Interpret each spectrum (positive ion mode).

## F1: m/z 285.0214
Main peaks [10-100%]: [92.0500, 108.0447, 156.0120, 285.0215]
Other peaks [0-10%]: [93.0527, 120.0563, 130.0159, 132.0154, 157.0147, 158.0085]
Sulfachloropyridazine, Nc1ccc(S(=O)(=O)Nc2ccc(Cl)nn2)cc1 or a close isomer (C10H9ClN4O2S, [M+H]+). Likely class: Benzene and substituted derivatives. Estimated probability 0.95. RT = 3.9 min.
Annotated peaks: m/z 285.0215 precursor; m/z 156.0120 C6H6NO2S+; m/z 108.0447 C6H6NO+; m/z 92.0500 C6H6N+
Candidates for C10H9ClN4O2S [M+H]+, with the chance of each: Sulfachloropyridazine, Nc1ccc(S(=O)(=O)Nc2ccc(Cl)nn2)cc1 46%; Sulfaclozine, Nc1ccc(S(=O)(=O)Nc2cncc(Cl)n2)cc1 4%; none of these 50%

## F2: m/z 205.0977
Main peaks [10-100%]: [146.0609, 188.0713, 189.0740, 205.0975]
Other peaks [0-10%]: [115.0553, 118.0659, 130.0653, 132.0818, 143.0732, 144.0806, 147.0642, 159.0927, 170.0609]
Level 2: Tryptophan | C11H12N2O2 | [M+H]+ | O=C(O)C(N)Cc1c[nH]c2ccccc12 Alternative with the same formula: O=C(O)CNCc1c[nH]c2ccccc12. (Organoheterocyclic compounds > Indoles and derivatives). RT = 2.4 min.
Annotated peaks: m/z 205.0975 precursor; m/z 188.0713 C11H10NO2+ loss of NH3; m/z 170.0609 C11H8NO+ loss of H2O + NH3; m/z 159.0927 C10H11N2+ loss of CH2O2; m/z 146.0609 C9H8NO+ loss of C2H5NO; m/z 144.0806 C10H10N+ loss of CH3NO2; m/z 132.0818 C9H10N+ loss of C2H3NO2; m/z 118.0659 C8H8N+ loss of C3H5NO2

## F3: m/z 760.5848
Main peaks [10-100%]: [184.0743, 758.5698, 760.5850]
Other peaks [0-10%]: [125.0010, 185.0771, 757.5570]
[M+H]+ of PC 34:1, C42H82NO8P (rule-based lipid annotation). RT = 10.5 min.
Annotated peaks: m/z 760.5850 precursor; m/z 184.0743 C5H15NO4P+

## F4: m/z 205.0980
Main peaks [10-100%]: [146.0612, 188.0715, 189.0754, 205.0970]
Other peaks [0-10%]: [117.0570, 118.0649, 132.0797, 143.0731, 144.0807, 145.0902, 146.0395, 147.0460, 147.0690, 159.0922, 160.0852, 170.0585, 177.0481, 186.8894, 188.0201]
Level 2: Tryptophan | C11H12N2O2 | [M+H]+ | NC(Cc1c[nH]c2ccccc12)C(=O)O The isomer O=C(O)CNCc1c[nH]c2ccccc12 fits about as well. Belongs to Organoheterocyclic compounds > Indoles and derivatives. RT = 2.0 min.
Annotated peaks: m/z 205.0970 precursor; m/z 188.0715 C11H10NO2+ loss of NH3; m/z 159.0922 C10H11N2+ loss of CH2O2; m/z 146.0612 C9H8NO+ loss of C2H5NO; m/z 144.0807 C10H10N+ loss of CH3NO2; m/z 118.0649 C8H8N+ loss of C3H5NO2

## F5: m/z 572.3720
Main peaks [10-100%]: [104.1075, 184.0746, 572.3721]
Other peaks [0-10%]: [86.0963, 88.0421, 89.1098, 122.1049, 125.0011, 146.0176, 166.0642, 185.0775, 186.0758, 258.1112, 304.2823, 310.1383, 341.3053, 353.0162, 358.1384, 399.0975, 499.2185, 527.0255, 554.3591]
LPC 22:4, C30H54NO7P, [M+H]+; lysophosphatidylcholine by its class-specific fragments. RT = 8.6 min.
Annotated peaks: m/z 572.3721 precursor; m/z 554.3591 C30H53NO6P+ loss of H2O; m/z 184.0746 C5H15NO4P+; m/z 125.0011 C2H6O4P+; m/z 104.1075 C5H14NO+

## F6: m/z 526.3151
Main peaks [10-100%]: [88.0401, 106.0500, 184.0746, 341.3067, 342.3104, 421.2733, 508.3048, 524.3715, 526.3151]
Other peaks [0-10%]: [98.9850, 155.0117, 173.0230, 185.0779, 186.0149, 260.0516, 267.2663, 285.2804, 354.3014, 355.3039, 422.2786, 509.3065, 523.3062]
[M+H]+ of LPS 18:0, C24H48NO9P. Estimated probability 0.95. RT = 9.0 min.
Annotated peaks: m/z 508.3048 C24H47NO8P+ loss of H2O; m/z 421.2733 C21H42O6P+; m/z 354.3014 C21H40NO3+; m/z 341.3067 C21H41O3+; m/z 184.0746 C5H15NO4P+; m/z 155.0117 C3H8O5P+; m/z 106.0500 C3H8NO3+; m/z 88.0401 C3H6NO2+

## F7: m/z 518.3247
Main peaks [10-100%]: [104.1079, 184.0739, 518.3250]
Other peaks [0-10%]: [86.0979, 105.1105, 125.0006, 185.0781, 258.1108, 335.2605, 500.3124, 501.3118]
[M+H]+ of LPC 18:3, C26H48NO7P (rule-based lipid annotation). RT = 7.6 min.
Annotated peaks: m/z 518.3250 precursor; m/z 500.3124 C26H47NO6P+ loss of H2O; m/z 184.0739 C5H15NO4P+; m/z 125.0006 C2H6O4P+; m/z 104.1079 C5H14NO+

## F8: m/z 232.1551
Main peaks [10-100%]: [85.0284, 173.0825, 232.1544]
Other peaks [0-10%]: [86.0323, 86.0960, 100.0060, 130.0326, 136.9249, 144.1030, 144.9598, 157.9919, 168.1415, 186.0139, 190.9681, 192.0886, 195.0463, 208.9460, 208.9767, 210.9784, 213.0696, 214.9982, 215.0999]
CAR 4:0, C11H21NO4, [M+H]+; acylcarnitine by its class-specific fragments. RT = 2.0 min.
Annotated peaks: m/z 232.1544 precursor; m/z 173.0825 C8H13O4+ loss of C3H9N; m/z 144.1030 C7H14NO2+ loss of C4H8O2; m/z 86.0960 C5H12N+; m/z 85.0284 C4H5O2+

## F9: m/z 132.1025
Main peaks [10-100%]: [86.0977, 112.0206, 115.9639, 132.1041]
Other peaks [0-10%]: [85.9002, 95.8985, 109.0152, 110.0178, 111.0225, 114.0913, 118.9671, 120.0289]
Ion C6H14NO2+, likely [M+H]+ of C6H13NO2; structure open. Likely class: Carboxylic acids and derivatives. Estimated probability 0.94. RT = 9.6 min.
Annotated peaks: m/z 132.1041 precursor; m/z 114.0913 C6H12NO+ loss of H2O; m/z 86.0977 C5H12N+ loss of CH2O2
Candidates for C6H13NO2 [M+H]+, with the chance of each: Leucine, CC(C)CC(N)C(=O)O 25%; Isoleucine, CCC(C)C(N)C(=O)O 7%; none of these 68%

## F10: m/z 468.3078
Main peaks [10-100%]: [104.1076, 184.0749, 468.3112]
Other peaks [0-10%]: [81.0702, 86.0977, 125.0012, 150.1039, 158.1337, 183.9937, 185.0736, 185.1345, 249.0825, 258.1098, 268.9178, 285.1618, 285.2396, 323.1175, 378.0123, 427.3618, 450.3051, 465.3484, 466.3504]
lysophosphatidylcholine; LPC 14:0; C22H46NO7P; [M+H]+. RT = 7.4 min.
Annotated peaks: m/z 468.3112 precursor; m/z 184.0749 C5H15NO4P+; m/z 125.0012 C2H6O4P+; m/z 104.1076 C5H14NO+; m/z 86.0977 C5H12N+

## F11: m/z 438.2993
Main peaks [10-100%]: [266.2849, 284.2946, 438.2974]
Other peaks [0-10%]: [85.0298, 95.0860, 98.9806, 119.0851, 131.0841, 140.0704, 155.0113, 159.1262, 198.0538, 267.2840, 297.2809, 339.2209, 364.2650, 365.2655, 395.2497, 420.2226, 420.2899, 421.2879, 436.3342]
Ion C21H45NO6P+, likely [M+H]+ of C21H44NO6P; structure open. Likely class: Glycerophospholipids. Estimated probability 0.93. RT = 8.4 min.
Annotated peaks: m/z 438.2974 precursor; m/z 420.2899 C21H43NO5P+ loss of H2O; m/z 364.2650 C18H39NO4P+ loss of C3H6O2; m/z 297.2809 C19H37O2+; m/z 284.2946 C18H38NO+; m/z 266.2849 C18H36N+; m/z 155.0113 C3H8O5P+; m/z 140.0704 C7H10NO2+; m/z 95.0860 C7H11+

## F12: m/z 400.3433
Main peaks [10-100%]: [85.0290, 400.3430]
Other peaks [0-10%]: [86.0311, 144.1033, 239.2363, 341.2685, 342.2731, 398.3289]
CAR 16:0, C23H45NO4, [M+H]+; acylcarnitine by its class-specific fragments. RT = 8.5 min.
Annotated peaks: m/z 400.3430 precursor; m/z 341.2685 C20H37O4+ loss of C3H9N; m/z 239.2363 C16H31O+; m/z 144.1033 C7H14NO2+; m/z 85.0290 C4H5O2+

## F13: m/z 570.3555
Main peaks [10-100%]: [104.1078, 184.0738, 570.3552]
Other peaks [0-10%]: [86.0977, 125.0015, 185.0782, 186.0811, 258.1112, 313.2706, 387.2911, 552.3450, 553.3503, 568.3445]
Lipid: LPC 22:5 (C30H52NO7P, [M+H]+). RT = 8.2 min.
Annotated peaks: m/z 570.3552 precursor; m/z 552.3450 C30H51NO6P+ loss of H2O; m/z 184.0738 C5H15NO4P+; m/z 125.0015 C2H6O4P+; m/z 104.1078 C5H14NO+

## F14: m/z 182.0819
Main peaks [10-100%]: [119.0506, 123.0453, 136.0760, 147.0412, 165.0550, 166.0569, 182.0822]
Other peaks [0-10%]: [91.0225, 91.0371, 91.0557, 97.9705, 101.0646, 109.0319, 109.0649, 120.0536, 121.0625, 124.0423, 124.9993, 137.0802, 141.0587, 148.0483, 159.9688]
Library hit: Tyrosine; C9H11NO3; [M+H]+; NC(Cc1ccc(O)cc1)C(=O)O. (Carboxylic acids and derivatives). RT = 0.4 min.
Annotated peaks: m/z 182.0822 precursor; m/z 165.0550 C9H9O3+ loss of NH3; m/z 136.0760 C8H10NO+ loss of CH2O2; m/z 123.0453 C7H7O2+ loss of C2H5NO; m/z 119.0506 C8H7O+ loss of CH5NO2

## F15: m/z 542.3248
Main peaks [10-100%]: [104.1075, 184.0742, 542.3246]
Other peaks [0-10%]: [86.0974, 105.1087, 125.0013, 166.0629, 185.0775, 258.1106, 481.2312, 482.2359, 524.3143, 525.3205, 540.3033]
Fragments are those of a lysophosphatidylcholine. Mass fits LPC 20:5, C28H48NO7P, as [M+H]+. RT = 7.6 min.
Annotated peaks: m/z 542.3246 precursor; m/z 524.3143 C28H47NO6P+ loss of H2O; m/z 184.0742 C5H15NO4P+; m/z 125.0013 C2H6O4P+; m/z 104.1075 C5H14NO+; m/z 86.0974 C5H12N+

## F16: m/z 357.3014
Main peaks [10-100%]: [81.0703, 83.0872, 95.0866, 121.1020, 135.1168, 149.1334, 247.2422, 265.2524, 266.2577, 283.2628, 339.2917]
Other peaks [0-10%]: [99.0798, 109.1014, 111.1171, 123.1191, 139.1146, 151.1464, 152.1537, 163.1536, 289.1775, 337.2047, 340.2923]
Level 3: C21H40O4 | [M+H]+ | MG 18:1 or isomer. Compound class: monoacylglycerol. RT = 10.2 min.
Annotated peaks: m/z 339.2917 C21H39O3+ loss of H2O; m/z 283.2628 C18H35O2+ loss of C3H6O2; m/z 265.2524 C18H33O+ loss of C3H8O3; m/z 247.2422 C18H31+; m/z 149.1334 C11H17+; m/z 135.1168 C10H15+; m/z 121.1020 C9H13+; m/z 111.1171 C8H15+; m/z 109.1014 C8H13+; m/z 99.0798 C6H11O+; m/z 95.0866 C7H11+; m/z 83.0872 C6H11+; m/z 81.0703 C6H9+

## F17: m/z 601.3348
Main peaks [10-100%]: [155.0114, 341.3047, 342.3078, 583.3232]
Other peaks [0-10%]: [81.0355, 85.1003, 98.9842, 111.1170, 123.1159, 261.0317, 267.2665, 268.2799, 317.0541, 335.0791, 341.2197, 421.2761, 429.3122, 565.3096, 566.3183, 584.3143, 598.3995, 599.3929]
[M+H]+ of LPI 18:0, C27H53O12P. Estimated probability 0.92. RT = 9.0 min.
Annotated peaks: m/z 583.3232 C27H52O11P+ loss of H2O; m/z 341.3047 C21H41O3+; m/z 261.0317 C13H10O4P+; m/z 155.0114 C3H8O5P+

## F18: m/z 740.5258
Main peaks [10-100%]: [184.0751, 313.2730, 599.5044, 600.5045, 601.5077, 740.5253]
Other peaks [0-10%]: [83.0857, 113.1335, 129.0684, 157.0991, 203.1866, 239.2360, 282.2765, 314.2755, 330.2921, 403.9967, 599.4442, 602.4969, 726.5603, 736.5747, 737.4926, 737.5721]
Composition C41H75NO8P+; not identified further. Likely class: Glycerophospholipids. Estimated probability 1.00. RT = 10.4 min.
Annotated peaks: m/z 740.5253 precursor; m/z 602.4969 C34H69NO5P+; m/z 600.5045 C38H66NO4+; m/z 599.5044 C39H67O4+; m/z 599.4442 C34H64O6P+; m/z 313.2730 C19H37O3+; m/z 113.1335 C8H17+; m/z 83.0857 C6H11+

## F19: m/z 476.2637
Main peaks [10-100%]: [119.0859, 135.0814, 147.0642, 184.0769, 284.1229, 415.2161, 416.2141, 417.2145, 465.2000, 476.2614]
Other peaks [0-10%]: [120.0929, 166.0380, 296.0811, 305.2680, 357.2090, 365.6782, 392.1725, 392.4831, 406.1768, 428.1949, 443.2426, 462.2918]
No annotation. RT = 7.3 min

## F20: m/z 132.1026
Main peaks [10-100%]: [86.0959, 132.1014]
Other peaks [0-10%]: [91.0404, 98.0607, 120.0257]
Ion C6H14NO2+, likely [M+H]+ of C6H13NO2; structure open. Likely class: Carboxylic acids and derivatives. Estimated probability 0.98. RT = 9.1 min.
Annotated peaks: m/z 132.1014 precursor; m/z 98.0607 C5H8NO+ loss of CH6O; m/z 86.0959 C5H12N+ loss of CH2O2
Candidates for C6H13NO2 [M+H]+, with the chance of each: Isoleucine, CCC(C)C(N)C(=O)O 27%; Leucine, CC(C)CC(N)C(=O)O 5%; none of these 68%

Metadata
Species: Mus musculus
Acquired on: Bruker impact HD (Q-TOF)
Time: embryonic day 17.5
Material: placenta
Title: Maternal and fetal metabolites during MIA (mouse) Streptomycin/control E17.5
